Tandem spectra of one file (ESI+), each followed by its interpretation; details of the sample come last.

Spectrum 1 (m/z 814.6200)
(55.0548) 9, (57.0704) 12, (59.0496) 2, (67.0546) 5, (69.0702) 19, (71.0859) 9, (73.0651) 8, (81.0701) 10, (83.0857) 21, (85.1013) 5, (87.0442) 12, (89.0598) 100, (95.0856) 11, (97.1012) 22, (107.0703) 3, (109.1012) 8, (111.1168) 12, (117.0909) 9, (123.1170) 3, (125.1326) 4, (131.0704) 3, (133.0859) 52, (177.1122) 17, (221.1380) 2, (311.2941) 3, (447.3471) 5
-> Fragments: 97.1012 C7H13+, 89.0598 C4H9O2+. C42H88NO13+; most likely C42H84O13 as [M+NH4]+. No structure assigned. Class: Organooxygen compounds. Estimated probability 0.97. RT = 5.9 min.
Structure candidates for C42H84O13 [M+NH4]+, most likely first: 0.14 CCCCCCCCC=CCCCCCCCCOCCOCCOCCOCCOCCOCCOCCOCCOCCOCCOCCOCCO (in silico); 0.86 something else

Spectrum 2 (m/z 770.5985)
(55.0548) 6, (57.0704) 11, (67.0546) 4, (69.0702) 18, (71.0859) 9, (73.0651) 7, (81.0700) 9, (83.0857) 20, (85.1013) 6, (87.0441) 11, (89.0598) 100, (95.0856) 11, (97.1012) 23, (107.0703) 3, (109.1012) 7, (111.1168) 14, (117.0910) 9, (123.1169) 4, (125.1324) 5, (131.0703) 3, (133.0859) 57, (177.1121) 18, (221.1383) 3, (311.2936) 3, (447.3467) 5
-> Main product ions: 177.1121 C8H17O4+, 111.1168 C8H15+, 97.1012 C7H13+, 89.0598 C4H9O2+, 83.0857 C6H11+, 69.0702 C5H9+. C40H84NO12+; most likely C40H80O12 as [M+NH4]+. No structure assigned. Class: Organooxygen compounds. Estimated probability 0.97. RT = 5.9 min.
Structure candidates for C40H80O12 [M+NH4]+, most likely first: 0.20 CCCCCCCCC=CCCCCCCCCOCCOCCOCCOCCOCCOCCOCCOCCOCCOCCOCCO (in silico); 0.80 something else

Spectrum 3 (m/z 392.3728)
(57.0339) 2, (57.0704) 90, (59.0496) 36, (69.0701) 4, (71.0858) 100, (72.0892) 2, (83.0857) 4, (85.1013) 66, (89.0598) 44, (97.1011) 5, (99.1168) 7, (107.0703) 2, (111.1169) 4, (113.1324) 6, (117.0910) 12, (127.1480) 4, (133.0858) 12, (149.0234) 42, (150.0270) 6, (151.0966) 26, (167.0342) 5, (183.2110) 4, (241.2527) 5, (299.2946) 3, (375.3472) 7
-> Assigned ions: 85.1013 C6H13+, 71.0858 C5H11+, 59.0496 C3H7O+, 57.0704 C4H9+. C22H50NO4+; most likely C22H46O4 as [M+NH4]+. No structure assigned. Class: Organooxygen compounds. Estimated probability 0.93. RT = 6.0 min.
Structure candidates for C22H46O4 [M+NH4]+, most likely first: 0.10 CCCCCCCCCCCCCOCC(C)OCC(C)OCC(C)O (in silico); 0.90 something else

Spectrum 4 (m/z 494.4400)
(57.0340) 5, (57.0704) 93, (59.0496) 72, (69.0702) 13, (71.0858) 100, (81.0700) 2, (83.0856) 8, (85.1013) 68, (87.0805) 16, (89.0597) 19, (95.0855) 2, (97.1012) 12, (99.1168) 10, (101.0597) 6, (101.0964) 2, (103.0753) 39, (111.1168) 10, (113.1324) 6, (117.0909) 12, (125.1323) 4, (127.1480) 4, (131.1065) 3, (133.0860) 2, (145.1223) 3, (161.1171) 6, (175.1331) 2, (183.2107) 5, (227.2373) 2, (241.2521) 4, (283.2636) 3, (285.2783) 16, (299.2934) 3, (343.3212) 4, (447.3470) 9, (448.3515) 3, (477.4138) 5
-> Main product ions: 103.0753 C5H11O2+, 87.0805 C5H11O+, 85.1013 C6H13+, 71.0858 C5H11+, 59.0496 C3H7O+, 57.0704 C4H9+. C27H60NO6+; most likely C27H56O6 as [M+NH4]+. No structure assigned. Class: Organooxygen compounds. Estimated probability 0.97. RT = 6.0 min.
Structure candidates for C27H56O6 [M+NH4]+, most likely first: 0.19 CCCCCCCCCCCCOCC(C)OCC(C)OCC(C)OCC(C)OCC(C)O (in silico); 0.12 CCCCCCCCCCCCOC(C)COC(C)COC(C)COC(C)COC(C)CO; 0.69 something else

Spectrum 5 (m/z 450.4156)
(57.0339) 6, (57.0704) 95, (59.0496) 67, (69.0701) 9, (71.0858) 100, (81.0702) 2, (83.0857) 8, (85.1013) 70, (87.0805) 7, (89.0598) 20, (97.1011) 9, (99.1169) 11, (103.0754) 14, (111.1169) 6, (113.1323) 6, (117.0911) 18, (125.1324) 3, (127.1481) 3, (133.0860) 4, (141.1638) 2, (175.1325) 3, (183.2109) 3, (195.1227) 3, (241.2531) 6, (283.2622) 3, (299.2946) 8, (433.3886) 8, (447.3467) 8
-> C25H56NO5+; most likely C25H52O5 as [M+NH4]+. No structure assigned. Estimated probability 0.93. RT = 6.1 min.
Structure candidates for C25H52O5 [M+NH4]+, most likely first: 0.19 CCCCCCCCCCCCCOCC(C)OCC(C)OCC(C)OCC(C)O (in silico); 0.81 something else

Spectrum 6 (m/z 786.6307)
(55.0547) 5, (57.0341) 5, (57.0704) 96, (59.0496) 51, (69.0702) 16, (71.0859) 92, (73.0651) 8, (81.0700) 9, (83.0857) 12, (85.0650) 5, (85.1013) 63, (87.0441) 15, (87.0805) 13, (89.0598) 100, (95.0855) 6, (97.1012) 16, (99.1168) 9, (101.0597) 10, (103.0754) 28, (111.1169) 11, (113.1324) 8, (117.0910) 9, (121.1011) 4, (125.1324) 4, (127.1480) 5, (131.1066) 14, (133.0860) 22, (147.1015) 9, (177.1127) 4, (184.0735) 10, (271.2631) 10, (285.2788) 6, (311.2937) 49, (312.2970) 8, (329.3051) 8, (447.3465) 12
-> C41H88NO12+; most likely C41H84O12 as [M+NH4]+. No structure assigned. Class: Organooxygen compounds. Estimated probability 0.91. RT = 6.1 min.
Structure candidates for C41H84O12 [M+NH4]+, most likely first: 0.09 CCCCCCCCCCCCOCC(C)OCC(C)OCC(C)OCC(C)OCC(C)OCC(C)OCC(C)OCCOCCOCCOCCO (in silico); 0.07 CCCCCCCCCCCCCCOCC(C)OCC(C)OCC(C)OCC(C)OCC(C)OCCOCCOCCOCCOCCOCCO; 0.07 CCCCCCCCCCCCCOCC(C)OCC(C)OCC(C)OCC(C)OCC(C)OCC(C)OCCOCCOCCOCCOCCO; 0.77 something else

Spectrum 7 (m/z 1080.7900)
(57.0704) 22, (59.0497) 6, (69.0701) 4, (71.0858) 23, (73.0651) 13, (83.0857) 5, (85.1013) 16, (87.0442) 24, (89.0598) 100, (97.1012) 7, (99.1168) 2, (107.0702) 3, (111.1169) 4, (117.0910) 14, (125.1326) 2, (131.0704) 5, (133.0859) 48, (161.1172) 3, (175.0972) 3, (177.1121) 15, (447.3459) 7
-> Main product ions: 89.0598 C4H9O2+, 87.0442 C4H7O2+. C54H114NO19+; most likely C54H110O19 as [M+NH4]+. No structure assigned. Class: Organooxygen compounds. Estimated probability 0.94. RT = 6.2 min.
Structure candidates for C54H110O19 [M+NH4]+, most likely first: 0.44 CCCCCCCCCCCCCCCCCCOCCOCCOCCOCCOCCOCCOCCOCCOCCOCCOCCOCCOCCOCCOCCOCCOCCOCCO; 0.56 something else

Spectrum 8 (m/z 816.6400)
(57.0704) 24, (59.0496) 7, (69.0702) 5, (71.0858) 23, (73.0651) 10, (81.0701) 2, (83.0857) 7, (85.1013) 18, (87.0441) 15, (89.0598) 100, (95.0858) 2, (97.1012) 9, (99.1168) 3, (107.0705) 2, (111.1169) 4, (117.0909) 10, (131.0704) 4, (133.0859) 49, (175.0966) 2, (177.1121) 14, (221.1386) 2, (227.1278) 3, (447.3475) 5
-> C42H90NO13+; most likely C42H86O13 as [M+NH4]+. No structure assigned. Class: Organooxygen compounds. Estimated probability 0.97. RT = 6.2 min.
Structure candidates for C42H86O13 [M+NH4]+, most likely first: 0.49 CCCCCCCCCCCCCCCCCCOCCOCCOCCOCCOCCOCCOCCOCCOCCOCCOCCOCCO; 0.51 something else

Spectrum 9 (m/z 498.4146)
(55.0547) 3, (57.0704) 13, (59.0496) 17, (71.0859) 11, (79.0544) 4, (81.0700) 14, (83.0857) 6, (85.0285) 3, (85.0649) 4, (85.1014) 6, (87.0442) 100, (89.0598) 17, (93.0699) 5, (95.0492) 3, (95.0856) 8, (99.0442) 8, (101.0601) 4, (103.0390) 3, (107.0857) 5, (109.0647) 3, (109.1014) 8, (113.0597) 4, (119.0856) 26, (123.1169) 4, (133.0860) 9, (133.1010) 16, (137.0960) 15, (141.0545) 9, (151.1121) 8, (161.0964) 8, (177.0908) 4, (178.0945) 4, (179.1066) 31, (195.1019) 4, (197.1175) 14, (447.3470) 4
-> Best ion formula, uncertain: C29H56NO5+. Another ion of the same compound would help confirm this. Estimated probability 0.60. RT = 6.2 min

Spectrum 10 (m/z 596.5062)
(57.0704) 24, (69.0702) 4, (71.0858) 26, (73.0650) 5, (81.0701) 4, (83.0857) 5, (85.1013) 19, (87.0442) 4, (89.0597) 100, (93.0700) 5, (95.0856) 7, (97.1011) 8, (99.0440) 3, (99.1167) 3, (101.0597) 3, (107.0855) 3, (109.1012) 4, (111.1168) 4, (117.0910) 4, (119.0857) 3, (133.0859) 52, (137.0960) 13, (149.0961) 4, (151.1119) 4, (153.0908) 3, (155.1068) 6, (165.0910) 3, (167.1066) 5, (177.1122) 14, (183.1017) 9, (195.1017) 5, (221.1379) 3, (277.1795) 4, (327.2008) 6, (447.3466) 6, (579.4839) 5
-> Fragment formulas: 183.1017 C10H15O3+, 137.0960 C9H13O+, 97.1011 C7H13+, 85.1013 C6H13+, 71.0858 C5H11+, 57.0704 C4H9+. C32H70NO8+; most likely C32H66O8 as [M+NH4]+. No structure assigned. Class: Organooxygen compounds. Estimated probability 0.95. RT = 6.2 min.
Structure candidates for C32H66O8 [M+NH4]+, most likely first: 0.51 CCCCCCCCCCCCCCCCCCOCCOCCOCCOCCOCCOCCOCCO; 0.49 something else

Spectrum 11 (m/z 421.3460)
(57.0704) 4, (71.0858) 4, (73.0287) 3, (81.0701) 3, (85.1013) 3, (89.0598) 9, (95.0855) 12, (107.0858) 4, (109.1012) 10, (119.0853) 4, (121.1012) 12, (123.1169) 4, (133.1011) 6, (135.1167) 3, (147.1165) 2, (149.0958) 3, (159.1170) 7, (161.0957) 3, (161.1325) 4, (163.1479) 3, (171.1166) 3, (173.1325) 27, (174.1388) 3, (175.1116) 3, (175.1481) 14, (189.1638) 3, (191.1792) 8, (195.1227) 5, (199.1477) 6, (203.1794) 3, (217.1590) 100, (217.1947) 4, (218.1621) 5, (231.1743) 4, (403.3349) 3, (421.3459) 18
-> The ion is C30H45O+. Estimated probability 0.98. RT = 6.3 min

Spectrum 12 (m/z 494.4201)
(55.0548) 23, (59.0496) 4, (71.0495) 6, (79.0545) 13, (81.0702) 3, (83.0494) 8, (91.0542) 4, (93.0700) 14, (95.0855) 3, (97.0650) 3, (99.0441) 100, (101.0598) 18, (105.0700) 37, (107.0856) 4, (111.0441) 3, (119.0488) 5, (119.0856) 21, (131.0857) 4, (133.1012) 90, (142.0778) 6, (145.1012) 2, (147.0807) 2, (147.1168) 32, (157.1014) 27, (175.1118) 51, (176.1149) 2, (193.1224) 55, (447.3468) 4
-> Best ion formula, uncertain: C30H56NO4+. Estimated probability 0.88. RT = 6.5 min

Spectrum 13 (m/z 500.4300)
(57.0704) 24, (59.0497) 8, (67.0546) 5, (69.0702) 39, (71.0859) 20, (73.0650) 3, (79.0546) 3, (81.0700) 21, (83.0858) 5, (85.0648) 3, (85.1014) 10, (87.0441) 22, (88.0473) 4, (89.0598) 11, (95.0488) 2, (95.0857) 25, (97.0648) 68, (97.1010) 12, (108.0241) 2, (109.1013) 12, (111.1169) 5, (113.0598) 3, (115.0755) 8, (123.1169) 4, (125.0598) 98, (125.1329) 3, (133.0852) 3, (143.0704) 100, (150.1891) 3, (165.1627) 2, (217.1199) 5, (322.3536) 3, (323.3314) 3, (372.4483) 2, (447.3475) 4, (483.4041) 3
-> Assigned ions: 143.0704 C7H11O3+, 125.0598 C7H9O2+, 97.0648 C6H9O+. C29H58NO5+ fits the precursor and fragments; [M+NH4]+ of C29H54O5. Structure not assigned. RT = 6.5 min

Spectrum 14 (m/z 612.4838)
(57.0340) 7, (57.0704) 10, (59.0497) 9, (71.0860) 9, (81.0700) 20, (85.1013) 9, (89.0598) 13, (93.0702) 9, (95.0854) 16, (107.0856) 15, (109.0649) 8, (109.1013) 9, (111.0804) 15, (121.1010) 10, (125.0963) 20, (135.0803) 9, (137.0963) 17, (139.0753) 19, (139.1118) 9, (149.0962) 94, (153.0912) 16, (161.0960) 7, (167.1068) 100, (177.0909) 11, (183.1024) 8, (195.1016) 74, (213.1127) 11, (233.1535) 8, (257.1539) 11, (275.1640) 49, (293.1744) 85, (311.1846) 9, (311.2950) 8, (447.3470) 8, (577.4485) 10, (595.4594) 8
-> C35H66NO7+ fits the precursor and fragments; [M+NH4]+ of C35H62O7. Structure not assigned. RT = 6.6 min

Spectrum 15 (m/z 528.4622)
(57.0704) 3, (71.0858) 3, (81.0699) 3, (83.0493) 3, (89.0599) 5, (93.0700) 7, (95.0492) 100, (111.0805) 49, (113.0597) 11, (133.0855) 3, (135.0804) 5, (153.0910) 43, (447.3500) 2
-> Fragment formulas: 153.0910 C9H13O2+, 113.0597 C6H9O2+, 111.0805 C7H11O+, 95.0492 C6H7O+, 93.0700 C7H9+. The ion is best explained as C31H62NO5+. RT = 6.7 min

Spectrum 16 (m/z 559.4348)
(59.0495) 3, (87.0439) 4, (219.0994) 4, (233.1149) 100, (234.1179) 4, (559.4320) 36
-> Not annotated. RT = 6.9 min

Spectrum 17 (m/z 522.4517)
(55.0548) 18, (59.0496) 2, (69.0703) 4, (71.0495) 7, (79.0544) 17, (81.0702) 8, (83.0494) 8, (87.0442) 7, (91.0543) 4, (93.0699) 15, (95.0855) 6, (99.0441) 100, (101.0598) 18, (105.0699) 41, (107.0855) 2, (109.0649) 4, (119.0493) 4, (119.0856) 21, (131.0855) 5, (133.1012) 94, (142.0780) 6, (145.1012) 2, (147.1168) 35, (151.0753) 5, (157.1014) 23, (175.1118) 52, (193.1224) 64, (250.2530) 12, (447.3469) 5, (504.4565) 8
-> Best ion formula, uncertain: C32H60NO4+. Another ion of the same compound would help confirm this. Estimated probability 0.58. RT = 6.9 min

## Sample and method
Species: Homo sapiens
Instrument: Q Exactive
Sample metadata: clinical group: healthy; material: anal region; extract: ethanol-water (9:1); method: C18 positive ESI, Q Exactive
Data set: Amerindians UrbanizationGradient
